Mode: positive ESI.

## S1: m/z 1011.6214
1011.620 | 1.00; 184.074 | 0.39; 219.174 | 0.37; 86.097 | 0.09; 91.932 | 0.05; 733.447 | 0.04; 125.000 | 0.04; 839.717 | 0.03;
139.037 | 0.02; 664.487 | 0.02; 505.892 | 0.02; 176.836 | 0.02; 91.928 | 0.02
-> No confident match or formula. Observed at 7.1 min.

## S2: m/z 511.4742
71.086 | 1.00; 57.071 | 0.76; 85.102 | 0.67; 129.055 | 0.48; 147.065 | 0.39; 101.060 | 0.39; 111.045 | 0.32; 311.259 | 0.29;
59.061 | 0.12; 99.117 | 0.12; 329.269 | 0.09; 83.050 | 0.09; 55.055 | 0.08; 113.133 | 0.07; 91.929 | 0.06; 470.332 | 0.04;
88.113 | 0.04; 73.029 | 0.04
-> Peaks explained: 147.065 C6H11O4+, 129.055 C6H9O3+, 101.060 C5H9O2+, 85.102 C6H13+, 71.086 C5H11+, 57.071 C4H9+. The ion is C32H63O4+. Observed at 7.1 min.

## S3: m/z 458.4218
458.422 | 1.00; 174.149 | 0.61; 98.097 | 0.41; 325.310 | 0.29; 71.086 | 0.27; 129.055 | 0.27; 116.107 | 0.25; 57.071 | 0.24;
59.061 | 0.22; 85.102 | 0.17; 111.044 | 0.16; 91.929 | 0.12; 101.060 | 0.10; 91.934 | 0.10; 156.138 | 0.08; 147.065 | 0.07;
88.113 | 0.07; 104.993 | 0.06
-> Main product ions: 325.310 C21H41O2+, 174.149 C9H20NO2+, 129.055 C6H9O3+, 116.107 C6H14NO+, 98.097 C6H12N+, 71.086 C5H11+. The ion is C27H56NO4+. Class: Fatty Acyls. Observed at 7.1 min.
Candidates for C27H55NO4 [M+H]+, with the chance of each: CCCCCCCCCCCCCCCCCC(=O)OC(C)CN(CC(C)O)CC(C)O (in silico), p=0.12; not listed, p=0.88

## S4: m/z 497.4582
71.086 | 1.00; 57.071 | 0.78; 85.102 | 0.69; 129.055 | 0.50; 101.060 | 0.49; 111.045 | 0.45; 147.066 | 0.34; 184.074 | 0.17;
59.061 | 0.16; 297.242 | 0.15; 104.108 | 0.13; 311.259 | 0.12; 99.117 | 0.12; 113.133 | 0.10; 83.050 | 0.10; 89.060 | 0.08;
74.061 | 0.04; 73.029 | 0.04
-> Main product ions: 85.102 C6H13+, 71.086 C5H11+, 57.071 C4H9+. The ion is C31H61O4+. Observed at 7.1 min.

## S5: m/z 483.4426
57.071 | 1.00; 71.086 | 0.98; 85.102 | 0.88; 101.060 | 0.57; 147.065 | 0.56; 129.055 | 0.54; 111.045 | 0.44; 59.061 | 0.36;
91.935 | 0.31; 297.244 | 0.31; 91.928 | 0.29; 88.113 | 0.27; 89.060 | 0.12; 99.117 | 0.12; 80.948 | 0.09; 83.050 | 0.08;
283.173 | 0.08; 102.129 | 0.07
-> Assigned ions: 85.102 C6H13+, 71.086 C5H11+, 57.071 C4H9+. Likely formula C30H58O4 ([M+H]+, ion C30H59O4+). Class: Fatty Acyls. Observed at 7.1 min.
Candidates for C30H58O4 [M+H]+, with the chance of each: bis(10-methylundecyl) hexanedioate, CC(C)CCCCCCCCCOC(=O)CCCCC(=O)OCCCCCCCCCC(C)C, p=0.24; didodecyl hexanedioate, CCCCCCCCCCCCOC(=O)CCCCC(=O)OCCCCCCCCCCCC, p=0.09; bis(2-ethyldecyl) hexanedioate, CCCCCCCCC(CC)COC(=O)CCCCC(=O)OCC(CC)CCCCCCCC, p=0.05; bis(2-butyloctyl) hexanedioate, CCCCCCC(CCCC)COC(=O)CCCCC(=O)OCC(CCCC)CCCCCC, p=0.04; not listed, p=0.58

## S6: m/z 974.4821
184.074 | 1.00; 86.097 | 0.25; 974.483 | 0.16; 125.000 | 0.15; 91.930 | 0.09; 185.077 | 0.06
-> Unknown. Observed at 7.1 min.

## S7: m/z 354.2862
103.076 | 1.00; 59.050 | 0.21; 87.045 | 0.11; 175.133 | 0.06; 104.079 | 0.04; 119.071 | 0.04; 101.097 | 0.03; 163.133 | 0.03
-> Main product ions: 175.133 C9H19O3+, 103.076 C5H11O2+, 87.045 C4H7O2+, 59.050 C3H7O+. Likely formula C17H36O6 ([M+NH4]+, ion C17H40NO6+). Observed at 7.2 min.
Candidates for C17H36O6 [M+NH4]+, with the chance of each: CCCCOCCOCCOCOCCOCCOCCCC, p=0.42; not listed, p=0.58

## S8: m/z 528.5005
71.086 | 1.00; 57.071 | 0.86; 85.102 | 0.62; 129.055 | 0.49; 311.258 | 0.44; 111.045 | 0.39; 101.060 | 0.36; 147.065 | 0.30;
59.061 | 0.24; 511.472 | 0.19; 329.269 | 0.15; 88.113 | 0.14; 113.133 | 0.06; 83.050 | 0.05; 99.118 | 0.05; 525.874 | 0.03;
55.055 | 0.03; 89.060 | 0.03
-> Fragment formulas: 129.055 C6H9O3+, 85.102 C6H13+, 71.086 C5H11+, 57.071 C4H9+. Likely formula C32H62O4 ([M+NH4]+, ion C32H66NO4+). Observed at 7.2 min.
Candidates for C32H62O4 [M+NH4]+, with the chance of each: bis(11-methyldodecyl) hexanedioate, CC(C)CCCCCCCCCCOC(=O)CCCCC(=O)OCCCCCCCCCCC(C)C, p=0.23; ditridecyl hexanedioate, CCCCCCCCCCCCCOC(=O)CCCCC(=O)OCCCCCCCCCCCCC, p=0.06; bis(3-butylnonyl) hexanedioate, CCCCCCC(CCCC)CCOC(=O)CCCCC(=O)OCCC(CCCC)CCCCCC, p=0.05; not listed, p=0.66

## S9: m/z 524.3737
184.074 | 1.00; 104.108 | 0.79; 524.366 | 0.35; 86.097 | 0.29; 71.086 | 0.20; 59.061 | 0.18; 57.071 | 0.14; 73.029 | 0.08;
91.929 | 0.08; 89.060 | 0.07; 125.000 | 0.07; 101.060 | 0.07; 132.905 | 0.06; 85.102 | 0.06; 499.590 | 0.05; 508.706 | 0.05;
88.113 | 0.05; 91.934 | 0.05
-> Fragments are those of a lysophosphatidylcholine. Mass fits LPC 18:0, C26H54NO7P, as [M+H]+. Observed at 7.2 min.

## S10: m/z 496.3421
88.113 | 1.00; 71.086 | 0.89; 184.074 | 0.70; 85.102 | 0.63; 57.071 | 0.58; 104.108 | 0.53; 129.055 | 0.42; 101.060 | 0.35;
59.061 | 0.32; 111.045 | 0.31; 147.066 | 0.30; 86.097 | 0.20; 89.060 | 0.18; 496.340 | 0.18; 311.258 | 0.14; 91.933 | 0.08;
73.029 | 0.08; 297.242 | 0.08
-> Fragments: 129.055 C6H9O3+, 104.108 C5H14NO+, 88.113 C5H14N+, 85.102 C6H13+, 71.086 C5H11+, 57.071 C4H9+. Fragments are those of a lysophosphatidylcholine. Mass fits LPC 16:0, C24H50NO7P, as [M+H]+. Branching and the place of the chain on the backbone are not determined. Observed at 7.2 min.

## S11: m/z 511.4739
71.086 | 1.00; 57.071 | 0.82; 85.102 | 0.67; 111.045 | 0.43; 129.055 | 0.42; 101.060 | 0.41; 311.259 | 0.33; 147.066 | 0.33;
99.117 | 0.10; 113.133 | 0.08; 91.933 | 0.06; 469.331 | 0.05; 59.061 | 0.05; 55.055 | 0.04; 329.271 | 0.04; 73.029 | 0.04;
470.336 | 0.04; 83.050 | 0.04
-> Assigned ions: 129.055 C6H9O3+, 111.045 C6H7O2+, 101.060 C5H9O2+, 85.102 C6H13+, 71.086 C5H11+, 57.071 C4H9+. The ion is C32H63O4+. Class: Fatty Acyls. Observed at 7.2 min.

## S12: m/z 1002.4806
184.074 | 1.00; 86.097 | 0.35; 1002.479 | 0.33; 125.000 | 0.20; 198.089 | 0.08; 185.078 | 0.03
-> No confident match or formula. Observed at 7.3 min.

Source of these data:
Acquired on: Q-Exactive
Preparation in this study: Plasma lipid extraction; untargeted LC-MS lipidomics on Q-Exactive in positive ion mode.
Run type: pooled QC
Dataset: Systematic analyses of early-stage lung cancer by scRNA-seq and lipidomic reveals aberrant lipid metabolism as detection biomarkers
